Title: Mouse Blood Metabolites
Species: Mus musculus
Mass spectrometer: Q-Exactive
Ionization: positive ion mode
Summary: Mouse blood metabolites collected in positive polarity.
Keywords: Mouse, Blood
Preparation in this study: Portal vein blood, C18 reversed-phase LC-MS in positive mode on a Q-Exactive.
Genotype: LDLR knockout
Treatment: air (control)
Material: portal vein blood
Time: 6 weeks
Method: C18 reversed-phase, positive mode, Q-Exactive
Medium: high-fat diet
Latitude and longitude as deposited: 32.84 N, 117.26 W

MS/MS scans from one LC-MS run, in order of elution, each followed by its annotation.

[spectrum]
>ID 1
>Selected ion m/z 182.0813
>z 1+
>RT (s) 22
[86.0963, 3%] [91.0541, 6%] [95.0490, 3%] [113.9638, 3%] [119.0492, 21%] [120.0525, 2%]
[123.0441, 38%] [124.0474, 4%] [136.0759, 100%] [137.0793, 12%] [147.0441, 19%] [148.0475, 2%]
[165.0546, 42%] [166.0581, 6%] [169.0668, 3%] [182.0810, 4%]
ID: [M+H]+ of Tyrosine (C9H11NO3); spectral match. NC(Cc1ccc(O)cc1)C(=O)O.
Fragment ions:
  m/z 91.0541 C7H7+ (loss of C2H5NO3)
  m/z 95.0490 C6H7O+ (loss of C3H5NO2)
  m/z 119.0492 C8H7O+ (loss of CH5NO2)
  m/z 123.0441 C7H7O2+ (loss of C2H5NO)
  m/z 136.0759 C8H10NO+ (loss of CH2O2)
  m/z 147.0441 C9H7O2+ (loss of H2O + NH3)
  m/z 165.0546 C9H9O3+ (loss of NH3)
  m/z 182.0810 C9H12NO3+ (precursor)

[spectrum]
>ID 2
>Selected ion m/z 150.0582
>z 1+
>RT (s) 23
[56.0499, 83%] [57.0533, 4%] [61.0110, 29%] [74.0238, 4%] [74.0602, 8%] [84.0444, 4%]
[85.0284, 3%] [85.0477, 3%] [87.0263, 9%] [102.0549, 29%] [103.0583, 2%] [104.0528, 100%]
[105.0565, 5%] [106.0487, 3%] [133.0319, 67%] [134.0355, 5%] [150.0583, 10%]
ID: Putatively Methionine (C5H11NO2S, [M+H]+): CSCCC(N)C(=O)O. Belongs to Organic acids and derivatives > Carboxylic acids and derivatives.
Fragment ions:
  m/z 56.0499 C3H6N+ (loss of C2H6O2S)
  m/z 61.0110 C2H5S+ (loss of C3H7NO2)
  m/z 74.0238 C2H4NO2+ (loss of C3H8S)
  m/z 74.0602 C3H8NO+ (loss of C2H4OS)
  m/z 84.0444 C4H6NO+ (loss of CH6OS)
  m/z 85.0284 C4H5O2+ (loss of CH7NS)
  m/z 87.0263 C4H7S+ (loss of CH5NO2)
  m/z 102.0549 C4H8NO2+ (loss of CH4S)
  m/z 104.0528 C4H10NS+ (loss of CH2O2)
  m/z 133.0319 C5H9O2S+ (loss of NH3)
  m/z 150.0583 C5H12NO2S+ (precursor)

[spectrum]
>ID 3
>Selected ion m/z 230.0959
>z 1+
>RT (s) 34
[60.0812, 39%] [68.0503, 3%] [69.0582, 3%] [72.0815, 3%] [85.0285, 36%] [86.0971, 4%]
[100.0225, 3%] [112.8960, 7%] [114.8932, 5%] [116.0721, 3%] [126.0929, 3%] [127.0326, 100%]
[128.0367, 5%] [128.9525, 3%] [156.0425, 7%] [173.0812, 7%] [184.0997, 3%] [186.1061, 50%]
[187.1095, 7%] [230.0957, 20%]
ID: Ion formula C9H16N3O2S+; adduct and structure open. Class: Carboxylic acids and derivatives. Estimated probability 1.00.
Fragment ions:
  m/z 60.0812 C3H10N+
  m/z 85.0285 C4H5O2+
  m/z 127.0326 C5H7N2S+
  m/z 186.1061 C8H16N3S+ (loss of CO2)
  m/z 230.0957 C9H16N3O2S+ (precursor)

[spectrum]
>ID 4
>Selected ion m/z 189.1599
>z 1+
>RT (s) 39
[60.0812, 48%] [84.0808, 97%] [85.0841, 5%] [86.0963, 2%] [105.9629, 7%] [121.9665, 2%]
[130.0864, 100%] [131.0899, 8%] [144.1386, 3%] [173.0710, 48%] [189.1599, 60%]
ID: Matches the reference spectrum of Nepsilon,nepsilon,nepsilon-trimethyllysine. Formula C9H20N2O2, ion [M+H]+, structure C[N+](C)(C)CCCCC(N)C(=O)[O-].
Fragment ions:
  m/z 60.0812 C3H10N+ protonated trimethylamine
  m/z 84.0808 C5H10N+
  m/z 86.0963 C5H12N+
  m/z 130.0864 C6H12NO2+ (loss of C3H9N)
  m/z 144.1386 C8H18NO+ (loss of CH3NO)
  m/z 189.1599 C9H21N2O2+ (precursor)

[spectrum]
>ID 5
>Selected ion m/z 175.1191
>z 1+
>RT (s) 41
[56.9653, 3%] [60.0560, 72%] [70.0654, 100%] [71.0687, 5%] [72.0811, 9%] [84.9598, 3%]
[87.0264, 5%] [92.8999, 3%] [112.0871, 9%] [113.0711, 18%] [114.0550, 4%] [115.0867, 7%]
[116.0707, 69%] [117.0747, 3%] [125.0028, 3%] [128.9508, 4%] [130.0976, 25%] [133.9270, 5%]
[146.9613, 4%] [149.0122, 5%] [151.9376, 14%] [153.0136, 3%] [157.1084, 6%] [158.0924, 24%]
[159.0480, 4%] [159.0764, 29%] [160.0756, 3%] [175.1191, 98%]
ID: C6H14N4O2, [M+H]+: Arginine or an isomer (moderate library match). N=C(N)NCCCC(N)C(=O)O. (Organic acids and derivatives / Carboxylic acids and derivatives).
Fragment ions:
  m/z 70.0654 C4H8N+
  m/z 72.0811 C4H10N+
  m/z 112.0871 C5H10N3+ (loss of CH5NO2)
  m/z 113.0711 C5H9N2O+ (loss of CH6N2O)
  m/z 115.0867 C5H11N2O+ (loss of CH4N2O)
  m/z 116.0707 C5H10NO2+ (loss of CH5N3)
  m/z 130.0976 C5H12N3O+ (loss of CH3NO)
  m/z 157.1084 C6H13N4O+ (loss of H2O)
  m/z 158.0924 C6H12N3O2+ (loss of NH3)
  m/z 175.1191 C6H15N4O2+ (precursor)

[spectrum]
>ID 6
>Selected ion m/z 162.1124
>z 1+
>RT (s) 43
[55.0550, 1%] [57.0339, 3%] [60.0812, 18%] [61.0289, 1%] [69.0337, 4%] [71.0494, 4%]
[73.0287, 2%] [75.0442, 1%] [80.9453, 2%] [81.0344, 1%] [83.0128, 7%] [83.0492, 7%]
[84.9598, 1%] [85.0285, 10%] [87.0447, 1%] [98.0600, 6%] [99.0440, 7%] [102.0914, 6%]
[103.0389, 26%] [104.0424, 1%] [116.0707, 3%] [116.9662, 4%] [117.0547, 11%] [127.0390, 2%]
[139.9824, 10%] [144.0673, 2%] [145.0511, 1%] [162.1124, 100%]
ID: Ion formula C7H16NO3+; adduct and structure open. Estimated probability 1.00.
Fragment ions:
  m/z 55.0550 C4H7+
  m/z 57.0339 C3H5O+
  m/z 60.0812 C3H10N+
  m/z 61.0289 C2H5O2+
  m/z 69.0337 C4H5O+ (loss of C3H11NO2)
  m/z 71.0494 C4H7O+ (loss of C3H9NO2)
  m/z 73.0287 C3H5O2+ (loss of C4H11NO)
  m/z 75.0442 C3H7O2+ (loss of C4H9NO)
  m/z 83.0128 C4H3O2+ (loss of C3H13NO)
  m/z 83.0492 C5H7O+ (loss of C2H9NO2)
  m/z 85.0285 C4H5O2+ (loss of C3H11NO)
  m/z 87.0447 C4H7O2+ (loss of C3H9NO)
  m/z 98.0600 C5H8NO+ (loss of C2H8O2)
  m/z 99.0440 C5H7O2+ (loss of C2H9NO)
  m/z 102.0914 C5H12NO+ (loss of C2H4O2)
  m/z 103.0389 C4H7O3+ (loss of C3H9N)
  m/z 116.0707 C5H10NO2+ (loss of C2H6O)
  m/z 117.0547 C5H9O3+ (loss of C2H7N)
  m/z 162.1124 C7H16NO3+ (precursor)

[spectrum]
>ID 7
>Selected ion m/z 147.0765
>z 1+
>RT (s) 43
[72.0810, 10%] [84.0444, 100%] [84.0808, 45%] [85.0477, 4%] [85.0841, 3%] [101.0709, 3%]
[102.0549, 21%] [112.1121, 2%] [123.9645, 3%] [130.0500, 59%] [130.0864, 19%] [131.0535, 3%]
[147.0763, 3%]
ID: Best structure, with high confidence: Glutamine, NC(=O)CCC(N)C(=O)O (C5H10N2O3, [M+H]+). Class: Carboxylic acids and derivatives. Estimated probability 0.92.
Chance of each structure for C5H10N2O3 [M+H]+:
  Glutamine, NC(=O)CCC(N)C(=O)O: 0.92
  none of these: 0.08
Fragment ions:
  m/z 72.0810 C4H10N+ (loss of CHNO3)
  m/z 84.0444 C4H6NO+ (loss of CH5NO2)
  m/z 102.0549 C4H8NO2+ (loss of CH3NO)
  m/z 130.0500 C5H8NO3+ (loss of NH3)
  m/z 147.0763 C5H11N2O3+ (precursor)

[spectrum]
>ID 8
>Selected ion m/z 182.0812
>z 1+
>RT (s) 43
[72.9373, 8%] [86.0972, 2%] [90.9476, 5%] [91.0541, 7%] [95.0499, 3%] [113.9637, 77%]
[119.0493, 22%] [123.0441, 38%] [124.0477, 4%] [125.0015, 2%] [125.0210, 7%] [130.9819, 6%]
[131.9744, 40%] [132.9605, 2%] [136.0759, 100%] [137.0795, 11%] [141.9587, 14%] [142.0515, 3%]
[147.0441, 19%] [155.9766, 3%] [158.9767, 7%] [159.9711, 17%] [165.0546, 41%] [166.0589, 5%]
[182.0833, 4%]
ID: Best structure, with high confidence: Tyrosine, NC(Cc1ccc(O)cc1)C(=O)O (C9H11NO3, [M+H]+). Class: Carboxylic acids and derivatives. Estimated probability 0.94.
Chance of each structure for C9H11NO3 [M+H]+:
  Tyrosine, NC(Cc1ccc(O)cc1)C(=O)O: 0.94
  none of these: 0.06
Fragment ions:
  m/z 91.0541 C7H7+ benzyl/tropylium
  m/z 119.0493 C8H7O+ (loss of CH5NO2)
  m/z 123.0441 C7H7O2+ (loss of C2H5NO)
  m/z 136.0759 C8H10NO+ tyrosine immonium
  m/z 147.0441 C9H7O2+ (loss of H2O + NH3)
  m/z 165.0546 C9H9O3+ (loss of NH3)
  m/z 182.0833 C9H12NO3+ (precursor)

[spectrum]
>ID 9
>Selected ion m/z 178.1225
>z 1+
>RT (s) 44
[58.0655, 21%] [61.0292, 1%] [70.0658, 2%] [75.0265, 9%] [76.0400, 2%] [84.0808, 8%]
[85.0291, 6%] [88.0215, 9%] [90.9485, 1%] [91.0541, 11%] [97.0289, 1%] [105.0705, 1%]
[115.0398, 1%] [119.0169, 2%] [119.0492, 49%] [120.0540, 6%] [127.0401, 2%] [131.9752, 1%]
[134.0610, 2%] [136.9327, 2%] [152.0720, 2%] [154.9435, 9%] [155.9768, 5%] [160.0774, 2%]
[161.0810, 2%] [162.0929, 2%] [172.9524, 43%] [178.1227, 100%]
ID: Ion formula C11H16NO+; adduct and structure open. Estimated probability 0.99.
Chance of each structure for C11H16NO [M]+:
  (2-formylphenyl)methyl-trimethylazanium, C[N+](C)(C)Cc1ccccc1C=O: 0.28
  (3-formylphenyl)methyl-trimethylazanium, C[N+](C)(C)Cc1cccc(C=O)c1: 0.22
  trimethyl(phenacyl)azanium, C[N+](C)(C)CC(=O)c1ccccc1: 0.10
  none of these: 0.40
Fragment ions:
  m/z 58.0655 C3H8N+
  m/z 84.0808 C5H10N+ (loss of C6H6O)
  m/z 91.0541 C7H7+ (loss of C4H9NO)
  m/z 119.0492 C8H7O+ (loss of C3H9N)
  m/z 178.1227 C11H16NO+ (precursor)

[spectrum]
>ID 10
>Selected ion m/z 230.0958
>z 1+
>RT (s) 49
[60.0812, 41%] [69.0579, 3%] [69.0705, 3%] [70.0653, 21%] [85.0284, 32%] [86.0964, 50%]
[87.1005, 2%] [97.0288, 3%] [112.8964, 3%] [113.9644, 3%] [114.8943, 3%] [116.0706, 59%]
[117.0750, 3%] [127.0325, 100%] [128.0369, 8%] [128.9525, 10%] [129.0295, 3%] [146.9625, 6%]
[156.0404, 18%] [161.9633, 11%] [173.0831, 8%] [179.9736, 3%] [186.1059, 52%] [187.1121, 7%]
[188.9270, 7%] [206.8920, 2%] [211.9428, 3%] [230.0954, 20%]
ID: Ion formula C9H16N3O2S+; adduct and structure open. Estimated probability 1.00.
Fragment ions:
  m/z 60.0812 C3H10N+
  m/z 70.0653 C4H8N+
  m/z 85.0284 C4H5O2+
  m/z 86.0964 C5H12N+
  m/z 116.0706 C5H10NO2+
  m/z 127.0325 C5H7N2S+
  m/z 186.1059 C8H16N3S+ (loss of CO2)
  m/z 230.0954 C9H16N3O2S+ (precursor)

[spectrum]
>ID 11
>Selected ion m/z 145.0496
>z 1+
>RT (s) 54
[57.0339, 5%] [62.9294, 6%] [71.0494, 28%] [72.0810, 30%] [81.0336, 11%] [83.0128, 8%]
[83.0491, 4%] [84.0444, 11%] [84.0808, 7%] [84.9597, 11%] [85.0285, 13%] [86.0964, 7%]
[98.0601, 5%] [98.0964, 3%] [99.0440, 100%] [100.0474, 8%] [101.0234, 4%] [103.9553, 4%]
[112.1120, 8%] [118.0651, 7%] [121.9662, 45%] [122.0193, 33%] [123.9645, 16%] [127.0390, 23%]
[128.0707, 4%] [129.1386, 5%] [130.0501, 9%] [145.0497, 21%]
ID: Ion formula C6H9O4+; adduct and structure open. Estimated probability 0.95.
Fragment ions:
  m/z 57.0339 C3H5O+ (loss of C3H4O3)
  m/z 71.0494 C4H7O+ (loss of C2H2O3)
  m/z 81.0336 C5H5O+ (loss of CH2O2 + H2O)
  m/z 83.0128 C4H3O2+ (loss of C2H6O2)
  m/z 85.0285 C4H5O2+ (loss of C2H4O2)
  m/z 99.0440 C5H7O2+ (loss of CH2O2)
  m/z 127.0390 C6H7O3+ (loss of H2O)
  m/z 145.0497 C6H9O4+ (precursor)

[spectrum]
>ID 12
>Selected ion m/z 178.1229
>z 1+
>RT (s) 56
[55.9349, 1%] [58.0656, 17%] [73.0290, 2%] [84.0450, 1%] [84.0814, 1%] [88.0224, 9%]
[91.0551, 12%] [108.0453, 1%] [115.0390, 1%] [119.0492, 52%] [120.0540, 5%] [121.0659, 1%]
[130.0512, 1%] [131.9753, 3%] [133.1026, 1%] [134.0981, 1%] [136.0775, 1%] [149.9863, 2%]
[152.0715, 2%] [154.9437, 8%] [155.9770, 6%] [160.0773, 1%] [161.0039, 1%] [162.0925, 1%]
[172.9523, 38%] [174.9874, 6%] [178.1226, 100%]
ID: Ion formula C11H16NO+; adduct and structure open. Estimated probability 0.99.
Chance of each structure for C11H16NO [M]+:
  (2-formylphenyl)methyl-trimethylazanium, C[N+](C)(C)Cc1ccccc1C=O: 0.28
  (3-formylphenyl)methyl-trimethylazanium, C[N+](C)(C)Cc1cccc(C=O)c1: 0.22
  trimethyl(phenacyl)azanium, C[N+](C)(C)CC(=O)c1ccccc1: 0.10
  none of these: 0.40
Fragment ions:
  m/z 58.0656 C3H8N+
  m/z 91.0551 C7H7+ (loss of C4H9NO)
  m/z 119.0492 C8H7O+ (loss of C3H9N)
  m/z 178.1226 C11H16NO+ (precursor)
